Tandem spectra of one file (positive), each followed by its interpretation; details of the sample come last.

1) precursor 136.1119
mz=91.0542 int=1000 [C7H7+ (C2H7N lost)]; mz=136.1120 int=314 [precursor]; mz=109.0647 int=151; mz=81.0699 int=135 [C6H9+ (C3H5N lost)]; mz=122.0192 int=68; mz=95.0853 int=59 [C7H11+ (C2H3N lost)]; mz=92.0574 int=57; mz=93.0697 int=43 [C7H9+ (C2H5N lost)]; mz=119.0489 int=40; mz=122.0358 int=38
Annotation: Ion formula C9H14N+; adduct and structure open. It comes off at 0.5 min.

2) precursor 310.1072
mz=310.1065 int=1000 [precursor]; mz=238.0861 int=304 [C15H12NO2+ (C3H4O2 lost)]; mz=282.0759 int=242 [C16H12NO4+ (C2H4 lost)]; mz=239.0894 int=27; mz=283.0792 int=23; mz=210.0552 int=13 [C13H8NO2+]; mz=286.9317 int=7
Annotation: Ion formula probably C18H16NO4+. It comes off at 2.7 min.

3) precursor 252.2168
mz=73.0648 int=1000 [C4H9O+]; mz=59.0494 int=782 [C3H7O+]; mz=207.1588 int=628 [C10H23O4+ (C2H7N lost)]; mz=131.1064 int=466 [C7H15O2+]; mz=95.0854 int=241 [C7H11+]; mz=117.0913 int=232 [C6H13O2+]; mz=229.0309 int=229; mz=231.0095 int=198; mz=105.0334 int=157; mz=81.0698 int=150 [C6H9+]
Annotation: C12H30NO4+; most likely C12H26O4 as [M+NH4]+. No structure assigned. It comes off at 3.1 min.

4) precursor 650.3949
mz=103.0390 int=1000 [C4H7O3+]; mz=89.0596 int=765 [C4H9O2+]; mz=133.0859 int=623 [C6H13O3+]; mz=87.0441 int=297 [C4H7O2+]; mz=650.3942 int=258 [precursor]; mz=177.1125 int=218 [C8H17O4+]; mz=605.3376 int=142 [C26H53O15+ (C2H7N lost)]; mz=131.0704 int=114 [C6H11O3+]; mz=147.0650 int=103 [C6H11O4+]; mz=191.0914 int=63 [C8H15O5+]
Annotation: C28H60NO15+; most likely C28H56O15 as [M+NH4]+. No structure assigned. It comes off at 3.3 min.
Possible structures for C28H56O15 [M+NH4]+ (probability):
CCOC(=O)COCCOCCOCCOCCOCCOCCOCCOCCOCCOCCOCCOCCO (in silico) (6%)
COC(=O)CCOCCOCCOCCOCCOCCOCCOCCOCCOCCOCCOCCOCCO (4%)
not listed (90%)

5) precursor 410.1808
mz=392.1699 int=1000 [C20H26NO7+ (H2O lost)]; mz=314.1017 int=613 [C17H16NO5+ (C3H12O3 lost)]; mz=360.1436 int=520 [C19H22NO6+ (CH6O2 lost)]; mz=410.1803 int=337 [precursor]; mz=346.1281 int=306 [C18H20NO6+ (C2H8O2 lost)]; mz=393.1723 int=152; mz=332.1483 int=115 [C18H22NO5+ (C2H6O3 lost)]; mz=328.1172 int=99 [C18H18NO5+ (C2H10O3 lost)]; mz=148.0755 int=96 [C9H10NO+]; mz=246.1120 int=81 [C14H16NO3+]
Annotation: Ion formula probably C20H28NO8+. It comes off at 3.4 min.

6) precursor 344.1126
mz=316.0811 int=1000 [C16H14NO6+ (C2H4 lost)]; mz=163.0752 int=460 [C10H11O2+]; mz=105.0334 int=310 [C7H5O+]; mz=317.0844 int=112; mz=270.0758 int=107 [C15H12NO4+ (C3H6O2 lost)]; mz=288.0864 int=81 [C15H14NO5+ (C3H4O lost)]; mz=298.0698 int=73; mz=164.0785 int=62; mz=330.0965 int=52 [C17H16NO6+ (CH2 lost)]; mz=89.0596 int=48 [C4H9O2+]
Annotation: Formula only (level 4): C18H17NO6, [M+H]+. It comes off at 4.1 min.

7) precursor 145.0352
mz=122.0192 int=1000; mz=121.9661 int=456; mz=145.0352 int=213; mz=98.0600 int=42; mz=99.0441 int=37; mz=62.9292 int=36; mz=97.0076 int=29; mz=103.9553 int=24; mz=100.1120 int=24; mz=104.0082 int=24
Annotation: No annotation. It comes off at 4.5 min.

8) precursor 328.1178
mz=300.0863 int=1000 [C16H14NO5+ (C2H4 lost)]; mz=299.0741 int=173; mz=282.0756 int=105 [C16H12NO4+ (C2H6O lost)]; mz=301.0897 int=89; mz=328.1174 int=26 [precursor]; mz=298.0706 int=23; mz=89.0597 int=21
Annotation: C18H18NO5+; most likely C18H17NO5 as [M+H]+. No structure assigned. It comes off at 4.5 min.

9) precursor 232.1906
mz=91.0542 int=1000 [C7H7+]; mz=83.0854 int=802 [C6H11+]; mz=69.0699 int=794 [C5H9+]; mz=105.0699 int=505 [C8H9+]; mz=81.0698 int=362 [C6H9+]; mz=95.0855 int=347 [C7H11+]; mz=117.0698 int=323 [C9H9+]; mz=72.0444 int=286 [C3H6NO+]; mz=218.1089 int=280; mz=149.1323 int=273 [C11H17+ (CH9NO3 lost)]
Annotation: Ion formula C12H26NO3+; adduct and structure open. It comes off at 4.6 min.

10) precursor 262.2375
mz=262.2375 int=1000 [precursor]; mz=214.2163 int=259 [C13H28NO+ (CH4O2 lost)]; mz=90.9766 int=177; mz=122.0810 int=68 [C4H12NO3+]; mz=74.0601 int=66 [C3H8NO+]; mz=56.0497 int=28 [C3H6N+]; mz=118.0861 int=24 [C5H12NO2+]; mz=57.0702 int=23 [C4H9+]; mz=58.0654 int=21 [C3H8N+]; mz=88.0755 int=12 [C4H10NO+]
Annotation: Ion formula C14H32NO3+; adduct and structure open. It comes off at 4.6 min.
Possible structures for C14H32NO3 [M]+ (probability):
CCCCCCCCCC[N+](O)(CCO)CCO (in silico) (15%)
not listed (85%)

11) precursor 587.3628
mz=294.1849 int=1000 [C20H24NO+]; mz=233.1323 int=693 [C18H17+]; mz=91.0541 int=205 [C7H7+]; mz=117.0698 int=154 [C9H9+]; mz=105.0699 int=147 [C8H9+]; mz=295.1888 int=120; mz=234.1358 int=69; mz=191.0861 int=63 [C15H11+]; mz=155.0853 int=48 [C12H11+]
Annotation: Ion formula C40H47N2O2+; adduct and structure open. It comes off at 4.7 min.

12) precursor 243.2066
mz=226.1800 int=1000 [C13H24NO2+ (NH3 lost)]; mz=208.1697 int=438 [C13H22NO+ (H2O + NH3 lost)]; mz=81.0699 int=375 [C6H9+]; mz=83.0855 int=375 [C6H11+]; mz=97.1011 int=337 [C7H13+]; mz=95.0854 int=335 [C7H11+]; mz=180.1746 int=330 [C12H22N+ (CH5NO2 lost)]; mz=163.1478 int=279 [C12H19+ (CH8N2O2 lost)]; mz=121.1012 int=219 [C9H13+]; mz=69.0699 int=217 [C5H9+]
Annotation: C13H27N2O2+; most likely C13H26N2O2 as [M+H]+. No structure assigned. It comes off at 4.7 min.
Possible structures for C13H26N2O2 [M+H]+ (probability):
tridecanediamide, NC(=O)CCCCCCCCCCCC(N)=O (37%)
not listed (63%)

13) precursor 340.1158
mz=340.1147 int=1000 [precursor]; mz=308.0893 int=651 [C16H15NNaO4+ (CH4O lost)]; mz=95.0858 int=81 [C7H11+]; mz=89.0597 int=60; mz=276.9533 int=60; mz=252.8290 int=55; mz=151.8639 int=53; mz=87.0441 int=51 [C4H7O2+]; mz=198.8705 int=50; mz=335.2317 int=48
Annotation: C17H19NNaO5+; most likely C17H19NO5 as [M+Na]+. No structure assigned. This ion alone may not settle the call. It comes off at 4.9 min.

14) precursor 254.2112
mz=254.2114 int=1000 [precursor]; mz=95.0856 int=282 [C7H11+]; mz=208.2060 int=258 [C14H26N+ (CH2O2 lost)]; mz=109.1012 int=205 [C8H13+]; mz=69.0700 int=201 [C5H9+]; mz=135.1170 int=185 [C10H15+]; mz=83.0854 int=182 [C6H11+]; mz=81.0699 int=179 [C6H9+]; mz=57.0703 int=157 [C4H9+]; mz=87.0439 int=148 [C4H7O2+]
Annotation: Ion formula C15H28NO2+; adduct and structure open. It comes off at 5.2 min.

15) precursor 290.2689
mz=290.2688 int=1000 [precursor]; mz=242.2477 int=255 [C15H32NO+ (CH4O2 lost)]; mz=122.0811 int=61 [C4H12NO3+]; mz=74.0600 int=55 [C3H8NO+]; mz=249.1578 int=49; mz=56.0498 int=32 [C3H6N+]; mz=88.0758 int=30 [C4H10NO+]; mz=58.0654 int=28 [C3H8N+]; mz=250.1792 int=26; mz=57.0702 int=24 [C4H9+]
Annotation: Ion formula C16H36NO3+; adduct and structure open. It comes off at 5.3 min.

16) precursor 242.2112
mz=95.0854 int=1000 [C7H11+]; mz=242.2115 int=726 [precursor]; mz=200.2010 int=659 [C12H26NO+ (C2H2O lost)]; mz=97.1011 int=635 [C7H13+]; mz=189.1636 int=635 [C14H21+ (2 H2O + NH3 lost)]; mz=214.2161 int=613 [C13H28NO+ (CO lost)]; mz=81.0699 int=602 [C6H9+]; mz=83.0855 int=554 [C6H11+]; mz=109.1011 int=497 [C8H13+]; mz=69.0700 int=421 [C5H9+]
Annotation: Ion formula C14H28NO2+; adduct and structure open. It comes off at 5.3 min.

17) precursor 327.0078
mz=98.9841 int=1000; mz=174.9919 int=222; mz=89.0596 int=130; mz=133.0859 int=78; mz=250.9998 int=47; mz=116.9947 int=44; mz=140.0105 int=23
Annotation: Ion formula C9H19Cl3O4P+; adduct and structure open. It comes off at 5.5 min.
Possible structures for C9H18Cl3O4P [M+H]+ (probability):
Tris(1-chloro-2-propyl)phosphate, CC(CCl)OP(=O)(OC(C)CCl)OC(C)CCl (28%)
bis(1-chloropropan-2-yl) 2-chloropropyl phosphate, CC(Cl)COP(=O)(OC(C)CCl)OC(C)CCl (5%)
Tris(2-chloropropyl) phosphate, CC(Cl)COP(=O)(OCC(C)Cl)OCC(C)Cl (4%)
not listed (63%)

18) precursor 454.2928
mz=413.2658 int=1000 [C19H42O7P+ (C2H3N lost)]; mz=313.2732 int=775 [C19H37O3+]; mz=282.2787 int=201 [C18H36NO+]; mz=414.2701 int=165; mz=210.1851 int=160 [C13H24NO+]; mz=301.1403 int=123 [C11H26O7P+]; mz=57.0702 int=75 [C4H9+]; mz=62.0602 int=66 [C2H8NO+]; mz=314.2773 int=60; mz=454.2905 int=52 [precursor]
Annotation: Ion formula C21H45NO7P+; adduct and structure open. It comes off at 6.4 min.

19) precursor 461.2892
mz=327.2318 int=1000 [C22H31O2+]; mz=373.2367 int=753 [C23H33O4+ (C4H8O2 lost)]; mz=355.2266 int=668 [C23H31O3+]; mz=401.2328 int=410 [C24H33O5+ (C3H8O lost)]; mz=309.2206 int=293 [C22H29O+]; mz=121.1016 int=153 [C9H13+]; mz=356.2308 int=108; mz=281.2271 int=94 [C21H29+]; mz=328.2355 int=78; mz=337.2159 int=61
Annotation: Ion formula C27H41O6+; adduct and structure open. It comes off at 6.5 min.

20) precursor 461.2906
mz=327.2316 int=1000 [C22H31O2+]; mz=355.2269 int=692 [C23H31O3+]; mz=373.2375 int=566 [C23H33O4+ (C4H8O2 lost)]; mz=443.2764 int=379; mz=401.2310 int=298 [C24H33O5+ (C3H8O lost)]; mz=281.2262 int=222 [C21H29+]; mz=309.2201 int=192; mz=415.2840 int=119 [C26H39O4+ (CH2O2 lost)]; mz=89.0595 int=112; mz=121.1011 int=105 [C9H13+]
Annotation: Ion formula C27H41O6+; adduct and structure open. It comes off at 6.9 min.

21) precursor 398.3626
mz=309.2786 int=1000 [C20H37O2+ (C4H11NO lost)]; mz=398.3624 int=498 [precursor]; mz=199.0733 int=144; mz=310.2817 int=131; mz=57.0701 int=93 [C4H9+]; mz=299.1628 int=86; mz=83.0858 int=84 [C6H11+]; mz=55.0545 int=56 [C4H7+]; mz=69.0699 int=49 [C5H9+]; mz=101.0962 int=44 [C6H13O+]
Annotation: Ion formula C24H48NO3+; adduct and structure open. It comes off at 7.1 min.
Possible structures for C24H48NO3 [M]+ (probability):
CCCCCCCCC=CCCCCCCCC(=O)OCC[N+](C)(C)CCO (46%)
not listed (54%)

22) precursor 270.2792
mz=270.2789 int=1000 [precursor]; mz=228.2323 int=291 [C14H30NO+ (C3H6 lost)]; mz=57.0702 int=230 [C4H9+]; mz=71.0855 int=229 [C5H11+]; mz=158.1539 int=218 [C9H20NO+]; mz=95.0854 int=169 [C7H11+]; mz=81.0699 int=158 [C6H9+]; mz=109.1011 int=119 [C8H13+]; mz=229.2352 int=109; mz=83.0854 int=97 [C6H11+]
Annotation: C17H36NO+; most likely C17H35NO as [M+H]+. No structure assigned. It comes off at 8.0 min.

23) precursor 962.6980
mz=311.2941 int=1000 [C20H39O2+]; mz=89.0596 int=191 [C4H9O2+]; mz=133.0859 int=139 [C6H13O3+]; mz=312.2975 int=116; mz=177.1122 int=50 [C8H17O4+]; mz=87.0441 int=37; mz=962.6954 int=28 [precursor]; mz=130.0861 int=20
Annotation: C48H100NO17+; most likely C48H96O17 as [M+NH4]+. No structure assigned. It comes off at 8.8 min.
Possible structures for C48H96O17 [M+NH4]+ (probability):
CCCCCCCCCCCCCCCCCC(=O)OCCOCCOCCOCCOCCOCCOCCOCCOCCOCCOCCOCCOCCOCCOCCO (in silico) (20%)
not listed (80%)

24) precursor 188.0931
mz=148.0868 int=1000 [C8H10N3+ (CN2 lost)]; mz=188.0928 int=700 [precursor]; mz=107.0604 int=685 [C6H7N2+ (C3H3N3 lost)]; mz=147.0662 int=529 [C7H7N4+ (C2H3N lost)]; mz=147.0789 int=516 [C8H9N3+•]; mz=146.9802 int=337; mz=123.9644 int=305; mz=106.0526 int=251 [C6H6N2+•]; mz=88.0216 int=215; mz=161.0821 int=198 [C8H9N4+ (HCN lost)]
Annotation: Ion formula probably C9H10N5+. It comes off at 11.2 min.

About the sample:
MS platform: Q Exactive
Study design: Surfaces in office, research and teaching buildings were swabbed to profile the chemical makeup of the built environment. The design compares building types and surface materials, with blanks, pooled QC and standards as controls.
Method: C18 positive ESI Q Exactive Plus
Run type: blank
Data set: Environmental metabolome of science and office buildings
Tags: built environment
